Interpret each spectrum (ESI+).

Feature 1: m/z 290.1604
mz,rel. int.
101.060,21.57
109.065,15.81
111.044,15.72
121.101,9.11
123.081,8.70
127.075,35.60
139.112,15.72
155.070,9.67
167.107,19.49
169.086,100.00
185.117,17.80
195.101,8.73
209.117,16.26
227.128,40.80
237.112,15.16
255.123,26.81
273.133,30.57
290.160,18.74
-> Likely formula C13H20O6 ([M+NH4]+, ion C13H24NO6+). (p = 0.90). Eluted at 214 s.
Fragment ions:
  101.060: C5H9O2+ (C8H15NO4 lost)
  109.065: C7H9O+ (C6H15NO5 lost)
  111.044: C6H7O2+ (C7H17NO4 lost)
  121.101: C9H13+ (C4H11NO6 lost)
  123.081: C8H11O+ (C5H13NO5 lost)
  127.075: C7H11O2+ (C6H13NO4 lost)
  139.112: C9H15O+ (C4H9NO5 lost)
  155.070: C8H11O3+ (C5H13NO3 lost)
  167.107: C10H15O2+ (C3H9NO4 lost)
  169.086: C9H13O3+ (C4H11NO3 lost)
  185.117: C10H17O3+ (C3H7NO3 lost)
  195.101: C11H15O3+ (C2H9NO3 lost)
  209.117: C12H17O3+ (CH7NO3 lost)
  227.128: C12H19O4+ (CH5NO2 lost)
  237.112: C13H17O4+ (2 H2O + NH3 lost)
  255.123: C13H19O5+ (H2O + NH3 lost)
  273.133: C13H21O6+ (NH3 lost)
  290.160: C13H24NO6+ (precursor)
Chance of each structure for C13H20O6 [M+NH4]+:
  6,8-dioxotridecanedioic acid, O=C(O)CCCCC(=O)CC(=O)CCCCC(=O)O: 0.05
  CCC1CC(=O)OC(C)CC(=O)OC(C)CC(=O)O1: 0.03
  CC(C)(CC(=O)CC(=O)CC(C)(C)C(=O)O)C(=O)O (in silico): 0.03
  something else: 0.89

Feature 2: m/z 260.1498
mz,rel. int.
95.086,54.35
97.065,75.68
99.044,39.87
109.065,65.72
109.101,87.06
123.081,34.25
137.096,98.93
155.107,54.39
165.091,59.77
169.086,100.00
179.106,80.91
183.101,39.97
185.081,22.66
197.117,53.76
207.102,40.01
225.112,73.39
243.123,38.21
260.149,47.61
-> Ion formula C12H22NO5+; adduct and structure open. (p = 1.00). Eluted at 214 s.
Fragment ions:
  95.086: C7H11+ (C5H11NO5 lost)
  97.065: C6H9O+ (C6H13NO4 lost)
  99.044: C5H7O2+ (C7H15NO3 lost)
  109.065: C7H9O+ (C5H13NO4 lost)
  109.101: C8H13+ (C4H9NO5 lost)
  123.081: C8H11O+ (C4H11NO4 lost)
  137.096: C9H13O+ (C3H9NO4 lost)
  155.107: C9H15O2+ (C3H7NO3 lost)
  165.091: C10H13O2+ (C2H9NO3 lost)
  169.086: C9H13O3+ (C3H9NO2 lost)
  179.106: C11H15O2+ (CH7NO3 lost)
  183.101: C10H15O3+ (C2H7NO2 lost)
  185.081: C9H13O4+ (C3H9NO lost)
  197.117: C11H17O3+ (CH5NO2 lost)
  207.102: C12H15O3+ (2 H2O + NH3 lost)
  225.112: C12H17O4+ (H2O + NH3 lost)
  243.123: C12H19O5+ (NH3 lost)
  260.149: C12H22NO5+ (precursor)

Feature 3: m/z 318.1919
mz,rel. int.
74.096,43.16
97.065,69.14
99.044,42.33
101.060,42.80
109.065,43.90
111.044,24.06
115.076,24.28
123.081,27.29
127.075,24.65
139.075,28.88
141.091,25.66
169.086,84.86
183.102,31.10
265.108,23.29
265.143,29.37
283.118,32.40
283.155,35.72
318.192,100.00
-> Ion formula C15H28NO6+; adduct and structure open. (p = 0.94). Eluted at 217 s.
Fragment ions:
  97.065: C6H9O+
  99.044: C5H7O2+
  101.060: C5H9O2+
  109.065: C7H9O+
  111.044: C6H7O2+
  115.076: C6H11O2+
  123.081: C8H11O+ (C7H17NO5 lost)
  127.075: C7H11O2+ (C8H17NO4 lost)
  139.075: C8H11O2+ (C7H17NO4 lost)
  141.091: C8H13O2+ (C7H15NO4 lost)
  169.086: C9H13O3+ (C6H15NO3 lost)
  183.102: C10H15O3+ (C5H13NO3 lost)
  265.143: C15H21O4+ (2 H2O + NH3 lost)
  283.155: C15H23O5+ (H2O + NH3 lost)
  318.192: C15H28NO6+ (precursor)

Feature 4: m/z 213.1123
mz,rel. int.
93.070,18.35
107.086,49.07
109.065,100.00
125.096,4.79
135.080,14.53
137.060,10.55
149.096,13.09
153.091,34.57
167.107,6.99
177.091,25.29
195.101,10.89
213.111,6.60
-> Ion formula C11H17O4+; adduct and structure open. (p = 1.00). Eluted at 219 s.
Fragment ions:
  93.070: C7H9+ (C4H8O4 lost)
  107.086: C8H11+ (C3H6O4 lost)
  109.065: C7H9O+ (C4H8O3 lost)
  125.096: C8H13O+ (C3H4O3 lost)
  135.080: C9H11O+ (C2H6O3 lost)
  137.060: C8H9O2+ (C3H8O2 lost)
  149.096: C10H13O+ (CH2O2 + H2O lost)
  153.091: C9H13O2+ (C2H4O2 lost)
  167.107: C10H15O2+ (CH2O2 lost)
  177.091: C11H13O2+ (2 H2O lost)
  195.101: C11H15O3+ (H2O lost)
  213.111: C11H17O4+ (precursor)

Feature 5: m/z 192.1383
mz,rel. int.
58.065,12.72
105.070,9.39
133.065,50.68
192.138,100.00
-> Ion formula C12H18NO+; adduct and structure open. (p = 0.91). Eluted at 219 s.
Fragment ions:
  58.065: C3H8N+ (C9H10O lost)
  105.070: C8H9+ (C4H9NO lost)
  133.065: C9H9O+ (C3H9N lost)
  192.138: C12H18NO+ (precursor)
Chance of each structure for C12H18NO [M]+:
  (4-acetylphenyl)methyl-trimethylazanium, CC(=O)c1ccc(C[N+](C)(C)C)cc1: 0.30
  something else: 0.70

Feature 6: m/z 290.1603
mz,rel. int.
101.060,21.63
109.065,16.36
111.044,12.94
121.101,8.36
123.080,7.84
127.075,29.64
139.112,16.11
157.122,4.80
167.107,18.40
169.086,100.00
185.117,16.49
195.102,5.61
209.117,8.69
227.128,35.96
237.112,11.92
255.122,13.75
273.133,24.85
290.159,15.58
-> Likely formula C13H20O6 ([M+NH4]+, ion C13H24NO6+). (p = 0.91). Eluted at 220 s.
Fragment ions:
  101.060: C5H9O2+ (C8H15NO4 lost)
  109.065: C7H9O+ (C6H15NO5 lost)
  111.044: C6H7O2+ (C7H17NO4 lost)
  121.101: C9H13+ (C4H11NO6 lost)
  123.080: C8H11O+ (C5H13NO5 lost)
  127.075: C7H11O2+ (C6H13NO4 lost)
  139.112: C9H15O+ (C4H9NO5 lost)
  157.122: C9H17O2+ (C4H7NO4 lost)
  167.107: C10H15O2+ (C3H9NO4 lost)
  169.086: C9H13O3+ (C4H11NO3 lost)
  185.117: C10H17O3+ (C3H7NO3 lost)
  195.102: C11H15O3+ (C2H9NO3 lost)
  209.117: C12H17O3+ (CH7NO3 lost)
  227.128: C12H19O4+ (CH5NO2 lost)
  237.112: C13H17O4+ (2 H2O + NH3 lost)
  255.122: C13H19O5+ (H2O + NH3 lost)
  273.133: C13H21O6+ (NH3 lost)
  290.159: C13H24NO6+ (precursor)
Chance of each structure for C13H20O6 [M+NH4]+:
  6,8-dioxotridecanedioic acid, O=C(O)CCCCC(=O)CC(=O)CCCCC(=O)O: 0.05
  CCC1CC(=O)OC(C)CC(=O)OC(C)CC(=O)O1: 0.03
  CC(C)(CC(=O)CC(=O)CC(C)(C)C(=O)O)C(=O)O (in silico): 0.03
  something else: 0.89

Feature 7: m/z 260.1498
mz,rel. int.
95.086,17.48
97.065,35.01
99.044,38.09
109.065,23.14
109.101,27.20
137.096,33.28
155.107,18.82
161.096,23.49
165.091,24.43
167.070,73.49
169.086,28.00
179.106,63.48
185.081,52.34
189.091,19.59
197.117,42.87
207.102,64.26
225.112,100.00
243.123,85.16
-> Likely formula C12H18O5 ([M+NH4]+, ion C12H22NO5+). (p = 0.96). Eluted at 220 s.
Fragment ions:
  95.086: C7H11+ (C5H11NO5 lost)
  97.065: C6H9O+ (C6H13NO4 lost)
  99.044: C5H7O2+ (C7H15NO3 lost)
  109.065: C7H9O+ (C5H13NO4 lost)
  109.101: C8H13+ (C4H9NO5 lost)
  137.096: C9H13O+ (C3H9NO4 lost)
  155.107: C9H15O2+ (C3H7NO3 lost)
  161.096: C11H13O+ (CH9NO4 lost)
  165.091: C10H13O2+ (C2H9NO3 lost)
  167.070: C9H11O3+ (C3H11NO2 lost)
  169.086: C9H13O3+ (C3H9NO2 lost)
  179.106: C11H15O2+ (CH7NO3 lost)
  185.081: C9H13O4+ (C3H9NO lost)
  189.091: C12H13O2+ (H9NO3 lost)
  197.117: C11H17O3+ (CH5NO2 lost)
  207.102: C12H15O3+ (2 H2O + NH3 lost)
  225.112: C12H17O4+ (H2O + NH3 lost)
  243.123: C12H19O5+ (NH3 lost)

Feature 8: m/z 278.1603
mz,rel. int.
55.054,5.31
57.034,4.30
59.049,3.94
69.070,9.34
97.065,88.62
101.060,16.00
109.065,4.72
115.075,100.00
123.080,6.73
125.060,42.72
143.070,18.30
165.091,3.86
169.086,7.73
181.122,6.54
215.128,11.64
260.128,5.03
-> Likely formula C12H20O6 ([M+NH4]+, ion C12H24NO6+). (p = 0.92). Eluted at 224 s.
Fragment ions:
  55.054: C4H7+
  57.034: C3H5O+
  69.070: C5H9+
  97.065: C6H9O+ (C6H15NO5 lost)
  101.060: C5H9O2+ (C7H15NO4 lost)
  109.065: C7H9O+ (C5H15NO5 lost)
  115.075: C6H11O2+ (C6H13NO4 lost)
  123.080: C8H11O+ (C4H13NO5 lost)
  125.060: C7H9O2+ (C5H15NO4 lost)
  143.070: C7H11O3+ (C5H13NO3 lost)
  169.086: C9H13O3+ (C3H11NO3 lost)
  181.122: C11H17O2+ (CH7NO4 lost)
  215.128: C11H19O4+ (CH5NO2 lost)

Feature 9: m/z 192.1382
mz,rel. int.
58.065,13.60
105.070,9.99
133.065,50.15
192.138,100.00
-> Ion formula C12H18NO+; adduct and structure open. (p = 0.91). Eluted at 226 s.
Fragment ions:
  58.065: C3H8N+ (C9H10O lost)
  105.070: C8H9+ (C4H9NO lost)
  133.065: C9H9O+ (C3H9N lost)
  192.138: C12H18NO+ (precursor)
Chance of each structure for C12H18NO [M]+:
  (4-acetylphenyl)methyl-trimethylazanium, CC(=O)c1ccc(C[N+](C)(C)C)cc1: 0.30
  something else: 0.70

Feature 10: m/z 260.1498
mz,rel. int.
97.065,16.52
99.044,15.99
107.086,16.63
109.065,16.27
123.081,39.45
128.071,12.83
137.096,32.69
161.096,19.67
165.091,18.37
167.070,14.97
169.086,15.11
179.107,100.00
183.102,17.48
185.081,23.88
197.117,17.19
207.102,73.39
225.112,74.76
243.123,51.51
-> Ion formula C12H22NO5+; adduct and structure open. (p = 1.00). Eluted at 227 s.
Fragment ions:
  97.065: C6H9O+ (C6H13NO4 lost)
  99.044: C5H7O2+ (C7H15NO3 lost)
  107.086: C8H11+ (C4H11NO5 lost)
  109.065: C7H9O+ (C5H13NO4 lost)
  123.081: C8H11O+ (C4H11NO4 lost)
  137.096: C9H13O+ (C3H9NO4 lost)
  161.096: C11H13O+ (CH9NO4 lost)
  165.091: C10H13O2+ (C2H9NO3 lost)
  167.070: C9H11O3+ (C3H11NO2 lost)
  169.086: C9H13O3+ (C3H9NO2 lost)
  179.107: C11H15O2+ (CH7NO3 lost)
  183.102: C10H15O3+ (C2H7NO2 lost)
  185.081: C9H13O4+ (C3H9NO lost)
  197.117: C11H17O3+ (CH5NO2 lost)
  207.102: C12H15O3+ (2 H2O + NH3 lost)
  225.112: C12H17O4+ (H2O + NH3 lost)
  243.123: C12H19O5+ (NH3 lost)

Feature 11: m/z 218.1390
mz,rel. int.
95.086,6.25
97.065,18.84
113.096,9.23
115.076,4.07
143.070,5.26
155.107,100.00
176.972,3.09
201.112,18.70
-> Ion formula C10H20NO4+; adduct and structure open. (p = 1.00). Eluted at 228 s.
Fragment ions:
  95.086: C7H11+ (C3H9NO4 lost)
  97.065: C6H9O+ (C4H11NO3 lost)
  113.096: C7H13O+ (C3H7NO3 lost)
  115.076: C6H11O2+ (C4H9NO2 lost)
  143.070: C7H11O3+ (C3H9NO lost)
  155.107: C9H15O2+ (CH5NO2 lost)
  201.112: C10H17O4+ (NH3 lost)

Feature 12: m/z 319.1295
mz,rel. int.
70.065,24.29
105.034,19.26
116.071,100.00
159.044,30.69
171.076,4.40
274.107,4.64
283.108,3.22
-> Likely formula C16H18N2O5 ([M+H]+, ion C16H19N2O5+). Likely class: Carboxylic acids and derivatives. (p = 0.97). Eluted at 230 s.
Fragment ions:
  70.065: C4H8N+
  105.034: C7H5O+
  116.071: C5H10NO2+
  159.044: C10H7O2+ (C6H12N2O3 lost)
  171.076: C7H11N2O3+ (C9H8O2 lost)
  274.107: C15H16NO4+ (CH3NO lost)
Chance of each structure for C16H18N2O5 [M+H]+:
  O=CNC(CC(=O)c1ccccc1)C(=O)N1CCCC1C(=O)O (in silico): 0.19
  something else: 0.81

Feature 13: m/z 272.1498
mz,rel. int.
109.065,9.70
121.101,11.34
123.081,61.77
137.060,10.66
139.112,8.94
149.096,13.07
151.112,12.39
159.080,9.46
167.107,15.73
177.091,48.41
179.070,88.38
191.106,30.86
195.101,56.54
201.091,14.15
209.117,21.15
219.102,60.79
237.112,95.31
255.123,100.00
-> Likely formula C13H18O5 ([M+NH4]+, ion C13H22NO5+). (p = 0.99). Eluted at 231 s.
Fragment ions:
  109.065: C7H9O+ (C6H13NO4 lost)
  121.101: C9H13+ (C4H9NO5 lost)
  123.081: C8H11O+ (C5H11NO4 lost)
  137.060: C8H9O2+ (C5H13NO3 lost)
  139.112: C9H15O+ (C4H7NO4 lost)
  149.096: C10H13O+ (C3H9NO4 lost)
  151.112: C10H15O+ (C3H7NO4 lost)
  159.080: C11H11O+ (C2H11NO4 lost)
  167.107: C10H15O2+ (C3H7NO3 lost)
  177.091: C11H13O2+ (C2H9NO3 lost)
  179.070: C10H11O3+ (C3H11NO2 lost)
  191.106: C12H15O2+ (CH7NO3 lost)
  195.101: C11H15O3+ (C2H7NO2 lost)
  201.091: C13H13O2+ (H9NO3 lost)
  209.117: C12H17O3+ (CH5NO2 lost)
  219.102: C13H15O3+ (2 H2O + NH3 lost)
  237.112: C13H17O4+ (H2O + NH3 lost)
  255.123: C13H19O5+ (NH3 lost)

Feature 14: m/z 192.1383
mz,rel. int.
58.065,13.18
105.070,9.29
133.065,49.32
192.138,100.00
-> Ion formula C12H18NO+; adduct and structure open. (p = 0.91). Eluted at 232 s.
Fragment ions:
  58.065: C3H8N+ (C9H10O lost)
  105.070: C8H9+ (C4H9NO lost)
  133.065: C9H9O+ (C3H9N lost)
  192.138: C12H18NO+ (precursor)
Chance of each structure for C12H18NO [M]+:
  (4-acetylphenyl)methyl-trimethylazanium, CC(=O)c1ccc(C[N+](C)(C)C)cc1: 0.30
  something else: 0.70

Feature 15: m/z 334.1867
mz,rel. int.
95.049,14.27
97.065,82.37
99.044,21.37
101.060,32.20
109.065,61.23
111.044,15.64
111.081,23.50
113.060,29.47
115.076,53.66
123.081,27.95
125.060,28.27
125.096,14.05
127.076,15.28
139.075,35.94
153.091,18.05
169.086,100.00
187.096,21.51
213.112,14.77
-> Likely formula C15H24O7 ([M+NH4]+, ion C15H28NO7+). (p = 0.90). Eluted at 233 s.
Fragment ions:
  95.049: C6H7O+
  97.065: C6H9O+
  99.044: C5H7O2+
  101.060: C5H9O2+
  109.065: C7H9O+
  111.044: C6H7O2+
  111.081: C7H11O+
  113.060: C6H9O2+
  115.076: C6H11O2+
  123.081: C8H11O+
  125.060: C7H9O2+
  125.096: C8H13O+
  127.076: C7H11O2+
  139.075: C8H11O2+ (C7H17NO5 lost)
  153.091: C9H13O2+ (C6H15NO5 lost)
  169.086: C9H13O3+ (C6H15NO4 lost)
  187.096: C9H15O4+ (C6H13NO3 lost)
  213.112: C11H17O4+ (C4H11NO3 lost)

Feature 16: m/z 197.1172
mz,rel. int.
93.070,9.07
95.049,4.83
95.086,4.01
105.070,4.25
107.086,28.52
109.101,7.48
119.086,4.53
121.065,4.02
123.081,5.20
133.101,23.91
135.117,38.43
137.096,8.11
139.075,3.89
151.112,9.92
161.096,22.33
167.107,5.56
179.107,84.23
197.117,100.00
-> Level 2: Loliolide | C11H16O3 | [M+H]+ | CC1(C)CC(O)CC2(C)OC(=O)C=C12. Belongs to Organoheterocyclic compounds > Benzofurans. Eluted at 233 s.
Fragment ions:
  93.070: C7H9+ (C4H8O3 lost)
  95.049: C6H7O+ (C5H10O2 lost)
  95.086: C7H11+ (C4H6O3 lost)
  105.070: C8H9+ (C3H8O3 lost)
  107.086: C8H11+ (C3H6O3 lost)
  109.101: C8H13+ (C3H4O3 lost)
  119.086: C9H11+ (C2H6O3 lost)
  121.065: C8H9O+ (C3H8O2 lost)
  123.081: C8H11O+ (C3H6O2 lost)
  133.101: C10H13+ (CH2O2 + H2O lost)
  135.117: C10H15+ (CH2O3 lost)
  137.096: C9H13O+ (C2H4O2 lost)
  151.112: C10H15O+ (CH2O2 lost)
  161.096: C11H13O+ (2 H2O lost)
  179.107: C11H15O2+ (H2O lost)
  197.117: C11H17O3+ (precursor)

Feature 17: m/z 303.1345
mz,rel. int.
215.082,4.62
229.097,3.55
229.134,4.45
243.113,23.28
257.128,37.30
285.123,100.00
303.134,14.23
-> Ion formula C16H19N2O4+; adduct and structure open. (p = 1.00). Eluted at 235 s.
Fragment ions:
  215.082: C12H11N2O2+ (C4H8O2 lost)
  229.134: C14H17N2O+ (C2H2O3 lost)
  243.113: C14H15N2O2+ (C2H4O2 lost)
  257.128: C15H17N2O2+ (CH2O2 lost)
  285.123: C16H17N2O3+ (H2O lost)
  303.134: C16H19N2O4+ (precursor)

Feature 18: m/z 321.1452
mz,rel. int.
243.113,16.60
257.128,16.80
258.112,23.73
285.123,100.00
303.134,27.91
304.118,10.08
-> Likely formula C16H20N2O5 ([M+H]+, ion C16H21N2O5+). (p = 0.90). Eluted at 235 s.
Fragment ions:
  243.113: C14H15N2O2+ (C2H6O3 lost)
  257.128: C15H17N2O2+ (CH2O2 + H2O lost)
  258.112: C15H16NO3+ (CH5NO2 lost)
  285.123: C16H17N2O3+ (2 H2O lost)
  303.134: C16H19N2O4+ (H2O lost)
  304.118: C16H18NO5+ (NH3 lost)

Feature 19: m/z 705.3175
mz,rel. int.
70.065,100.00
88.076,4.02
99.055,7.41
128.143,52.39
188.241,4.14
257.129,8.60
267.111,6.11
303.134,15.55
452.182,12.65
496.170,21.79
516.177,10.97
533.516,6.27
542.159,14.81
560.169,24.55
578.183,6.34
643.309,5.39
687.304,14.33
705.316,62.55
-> Ion C35H42FN8O7+; neutral C35H41FN8O7, RDBE 19; structure open. Eluted at 236 s.
Fragment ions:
  70.065: C4H8N+
  88.076: C4H10NO+
  99.055: C4H7N2O+
  128.143: C8H18N+
  516.177: C28H26N3O7+ (C7H16FN5 lost)
  542.159: C29H23FN4O6+•
  560.169: C27H23FN7O6+ (C8H19NO lost)
  687.304: C35H40FN8O6+ (H2O lost)
  705.316: C35H42FN8O7+ (precursor)

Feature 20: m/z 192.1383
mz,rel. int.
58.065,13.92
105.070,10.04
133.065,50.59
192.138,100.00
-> Ion formula C12H18NO+; adduct and structure open. (p = 0.91). Eluted at 238 s.
Fragment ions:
  58.065: C3H8N+ (C9H10O lost)
  105.070: C8H9+ (C4H9NO lost)
  133.065: C9H9O+ (C3H9N lost)
  192.138: C12H18NO+ (precursor)
Chance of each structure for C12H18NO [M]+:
  (4-acetylphenyl)methyl-trimethylazanium, CC(=O)c1ccc(C[N+](C)(C)C)cc1: 0.30
  something else: 0.70

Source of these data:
Source given for the study: Cyanobacteria
Instrument: Q Exactive
Study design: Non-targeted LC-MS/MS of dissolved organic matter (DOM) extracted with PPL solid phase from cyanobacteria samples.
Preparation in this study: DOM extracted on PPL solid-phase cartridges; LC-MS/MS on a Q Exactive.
Material: dissolved organic matter PPL extract
Extract: PPL solid phase extraction
Dataset: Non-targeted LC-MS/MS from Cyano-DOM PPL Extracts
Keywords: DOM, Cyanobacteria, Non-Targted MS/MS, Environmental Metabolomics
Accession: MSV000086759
